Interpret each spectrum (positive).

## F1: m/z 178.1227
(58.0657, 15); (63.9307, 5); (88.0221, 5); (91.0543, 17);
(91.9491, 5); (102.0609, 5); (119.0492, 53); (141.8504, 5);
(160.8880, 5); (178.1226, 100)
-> Composition C11H16NO+; not identified further. RT 0.1 min.
Fragment ions: 58.0657 C3H8N+ loss of C8H8O | 91.0543 C7H7+ loss of C4H9NO | 119.0492 C8H7O+ loss of C3H9N | 178.1226 C11H16NO+ precursor
Possible structures for C11H16NO [M]+ (probability): (3-formylphenyl)methyl-trimethylazanium, C[N+](C)(C)Cc1cccc(C=O)c1: 0.34 | (2-formylphenyl)methyl-trimethylazanium, C[N+](C)(C)Cc1ccccc1C=O: 0.27 | trimethyl(phenacyl)azanium, C[N+](C)(C)CC(=O)c1ccccc1: 0.16 | (4-formylphenyl)methyl-trimethylazanium, C[N+](C)(C)Cc1ccc(C=O)cc1: 0.04 | not listed: 0.19

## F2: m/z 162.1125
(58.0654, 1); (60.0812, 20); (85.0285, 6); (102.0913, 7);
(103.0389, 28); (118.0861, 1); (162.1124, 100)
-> Composition C7H16NO3+; not identified further. RT 0.3 min.
Fragment ions: 60.0812 C3H10N+ loss of C4H6O3 | 85.0285 C4H5O2+ loss of C3H11NO | 102.0913 C5H12NO+ loss of C2H4O2 | 103.0389 C4H7O3+ loss of C3H9N | 162.1124 C7H16NO3+ precursor

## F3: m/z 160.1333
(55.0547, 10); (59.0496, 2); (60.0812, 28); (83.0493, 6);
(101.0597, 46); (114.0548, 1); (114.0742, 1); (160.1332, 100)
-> Composition C8H18NO2+; not identified further. RT 0.3 min.
Fragment ions: 55.0547 C4H7+ loss of C4H11NO2 | 60.0812 C3H10N+ loss of C5H8O2 | 83.0493 C5H7O+ loss of C3H11NO | 101.0597 C5H9O2+ loss of C3H9N | 160.1332 C8H18NO2+ precursor

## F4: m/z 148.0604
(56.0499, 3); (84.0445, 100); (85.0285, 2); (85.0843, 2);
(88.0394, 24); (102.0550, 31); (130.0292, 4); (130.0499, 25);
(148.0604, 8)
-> [M+H]+, C5H9NO4, NC(CCC(=O)O)C(=O)O, glutamic acid [level 2]. RT 0.3 min.
Fragment ions: 56.0499 C3H6N+ loss of C2H4O4 | 84.0445 C4H6NO+ loss of CH2O2 + H2O | 85.0285 C4H5O2+ loss of CH5NO2 | 102.0550 C4H8NO2+ loss of CH2O2 | 130.0499 C5H8NO3+ loss of H2O | 148.0604 C5H10NO4+ precursor

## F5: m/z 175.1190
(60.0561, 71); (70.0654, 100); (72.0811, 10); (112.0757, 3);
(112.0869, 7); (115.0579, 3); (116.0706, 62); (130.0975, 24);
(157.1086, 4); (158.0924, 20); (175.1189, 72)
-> Level 2: Arginine | C6H14N4O2 | [M+H]+ | NC(N)=NCCCC(N)C(=O)O. Belongs to Organic acids and derivatives > Carboxylic acids and derivatives. RT 0.4 min.
Fragment ions: 70.0654 C4H8N+ loss of C2H7N3O2 | 72.0811 C4H10N+ loss of C2H5N3O2 | 112.0869 C5H10N3+ loss of CH5NO2 | 116.0706 C5H10NO2+ (piece *CCCC(N)C(=O)O) | 130.0975 C5H12N3O+ loss of CH3NO | 157.1086 C6H13N4O+ loss of H2O | 158.0924 C6H12N3O2+ loss of NH3 | 175.1189 C6H15N4O2+ precursor

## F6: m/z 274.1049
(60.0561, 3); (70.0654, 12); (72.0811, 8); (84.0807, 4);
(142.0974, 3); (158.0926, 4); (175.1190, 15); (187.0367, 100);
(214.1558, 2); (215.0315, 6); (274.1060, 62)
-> Composition C13H17NNaO4+; not identified further. Another ion of the same compound would help confirm this. RT 0.4 min.
Fragment ions: 70.0654 C4H8N+ | 72.0811 C4H10N+ | 187.0367 C9H8NaO3+ loss of C4H9NO | 215.0315 C10H8NaO4+ loss of C3H9N | 274.1060 C13H17NNaO4+ precursor

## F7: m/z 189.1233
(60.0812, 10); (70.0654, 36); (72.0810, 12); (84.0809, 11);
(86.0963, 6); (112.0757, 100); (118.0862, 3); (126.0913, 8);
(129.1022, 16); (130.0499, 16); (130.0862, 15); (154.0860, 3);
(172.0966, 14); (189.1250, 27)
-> Composition C8H17N2O3+; not identified further. May be an in-source fragment. RT 0.4 min.
Fragment ions: 60.0812 C3H10N+ loss of C5H7NO3 | 70.0654 C4H8N+ loss of C4H9NO3 | 72.0810 C4H10N+ loss of C4H7NO3 | 84.0809 C5H10N+ loss of C3H7NO3 | 86.0963 C5H12N+ loss of C3H5NO3 | 112.0757 C6H10NO+ loss of C2H7NO2 | 126.0913 C7H12NO+ loss of CH5NO2 | 129.1022 C6H13N2O+ loss of C2H4O2 | 130.0499 C5H8NO3+ loss of C3H9N | 130.0862 C6H12NO2+ loss of C2H5NO | 172.0966 C8H14NO3+ loss of NH3 | 189.1250 C8H17N2O3+ precursor

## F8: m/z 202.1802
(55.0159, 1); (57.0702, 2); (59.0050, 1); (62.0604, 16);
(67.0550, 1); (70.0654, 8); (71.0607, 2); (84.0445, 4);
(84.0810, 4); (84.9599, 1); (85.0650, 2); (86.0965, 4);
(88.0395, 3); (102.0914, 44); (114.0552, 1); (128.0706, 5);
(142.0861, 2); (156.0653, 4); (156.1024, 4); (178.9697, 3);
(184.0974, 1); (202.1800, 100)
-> [M+H]+ of C11H23NO2. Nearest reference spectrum 4-Hydroxy-1-(2-hydroxyethyl)-2,2,6,6-tetramethylpiperidine, CC1(C)CC(O)CC(C)(C)N1CCO; the fit is partial, so an isomer is as likely. RT 0.4 min.
Fragment ions: 57.0702 C4H9+ loss of C7H15NO2 | 62.0604 C2H8NO+ loss of C9H16O | 67.0550 C5H7+ loss of C6H17NO2 | 84.0810 C5H10N+ loss of C6H14O2 | 85.0650 C5H9O+ loss of C6H15NO | 102.0914 C5H12NO+ loss of C6H12O | 202.1800 C11H24NO2+ precursor

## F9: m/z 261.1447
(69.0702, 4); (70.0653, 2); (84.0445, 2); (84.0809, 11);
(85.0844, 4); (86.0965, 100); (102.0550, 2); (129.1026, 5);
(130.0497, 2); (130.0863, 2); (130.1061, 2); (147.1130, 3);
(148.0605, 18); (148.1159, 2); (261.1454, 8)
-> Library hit: Leu-Glu; C11H20N2O5; [M+H]+; CC(C)CC(N)C(=O)NC(CCC(=O)O)C(=O)O. Isomers are not excluded. RT 0.4 min.
Fragment ions: 69.0702 C5H9+ loss of C6H12N2O5 | 70.0653 C4H8N+ loss of C7H13NO5 | 84.0445 C4H6NO+ loss of C7H15NO4 | 84.0809 C5H10N+ loss of C6H11NO5 | 86.0965 C5H12N+ loss of C6H9NO5 | 102.0550 C4H8NO2+ loss of C7H13NO3 | 129.1026 C6H13N2O+ loss of C5H8O4 | 130.0497 C5H8NO3+ loss of C6H13NO2 | 130.0863 C6H12NO2+ loss of C5H9NO3 | 147.1130 C6H15N2O2+ loss of C5H6O3 | 148.0605 C5H10NO4+ loss of C6H11NO | 261.1454 C11H21N2O5+ precursor

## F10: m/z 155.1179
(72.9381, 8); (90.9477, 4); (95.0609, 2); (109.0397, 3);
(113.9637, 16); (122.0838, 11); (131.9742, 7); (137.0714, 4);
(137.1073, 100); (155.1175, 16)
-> Composition C8H15N2O+; not identified further. RT 0.4 min.
Fragment ions: 122.0838 C7H10N2+• | 137.1073 C8H13N2+ loss of H2O | 155.1175 C8H15N2O+ precursor

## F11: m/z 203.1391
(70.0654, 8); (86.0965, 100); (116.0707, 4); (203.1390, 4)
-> Composition C9H19N2O3+; not identified further. Likely class: Carboxylic acids and derivatives. RT 0.4 min.
Fragment ions: 70.0654 C4H8N+ loss of C5H11NO3 | 86.0965 C5H12N+ loss of C4H7NO3 | 116.0707 C5H10NO2+ loss of C4H9NO | 203.1390 C9H19N2O3+ precursor

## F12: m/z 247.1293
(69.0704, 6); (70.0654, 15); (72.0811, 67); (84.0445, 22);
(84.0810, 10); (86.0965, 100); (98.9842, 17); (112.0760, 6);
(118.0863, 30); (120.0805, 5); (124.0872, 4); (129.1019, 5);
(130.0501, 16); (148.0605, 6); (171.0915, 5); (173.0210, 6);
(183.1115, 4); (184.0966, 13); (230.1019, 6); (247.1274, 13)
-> C10H19N2O5+; most likely C10H18N2O5 as [M+H]+. No structure assigned. RT 0.5 min.
Fragment ions: 69.0704 C5H9+ loss of C5H10N2O5 | 70.0654 C4H8N+ loss of C6H11NO5 | 72.0811 C4H10N+ loss of C6H9NO5 | 84.0445 C4H6NO+ loss of C6H13NO4 | 84.0810 C5H10N+ loss of C5H9NO5 | 86.0965 C5H12N+ loss of C5H7NO5 | 112.0760 C6H10NO+ loss of C4H9NO4 | 118.0863 C5H12NO2+ loss of C5H7NO3 | 120.0805 C8H10N+ loss of C2H9NO5 | 129.1019 C6H13N2O+ loss of C4H6O4 | 130.0501 C5H8NO3+ loss of C5H11NO2 | 148.0605 C5H10NO4+ loss of C5H9NO | 184.0966 C9H14NO3+ loss of CH5NO2 | 230.1019 C10H16NO5+ loss of NH3 | 247.1274 C10H19N2O5+ precursor
Possible structures for C10H18N2O5 [M+H]+ (probability): gamma-glutamylvaline, CC(C)C(NC(=O)CCC(N)C(=O)O)C(=O)O: 0.25 | H-glu-val-oh, CC(C)C(NC(=O)C(N)CCC(=O)O)C(=O)O: 0.07 | Asp-Ile, CCC(C)C(NC(=O)C(N)CC(=O)O)C(=O)O: 0.05 | 2-amino-5-[[(1S)-1-carboxybutyl]amino]-5-oxopentanoic acid, CCCC(NC(=O)CCC(N)C(=O)O)C(=O)O: 0.04 | not listed: 0.59

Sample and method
Source given for the study: environmental samples
MS platform: Q Exactive
Sample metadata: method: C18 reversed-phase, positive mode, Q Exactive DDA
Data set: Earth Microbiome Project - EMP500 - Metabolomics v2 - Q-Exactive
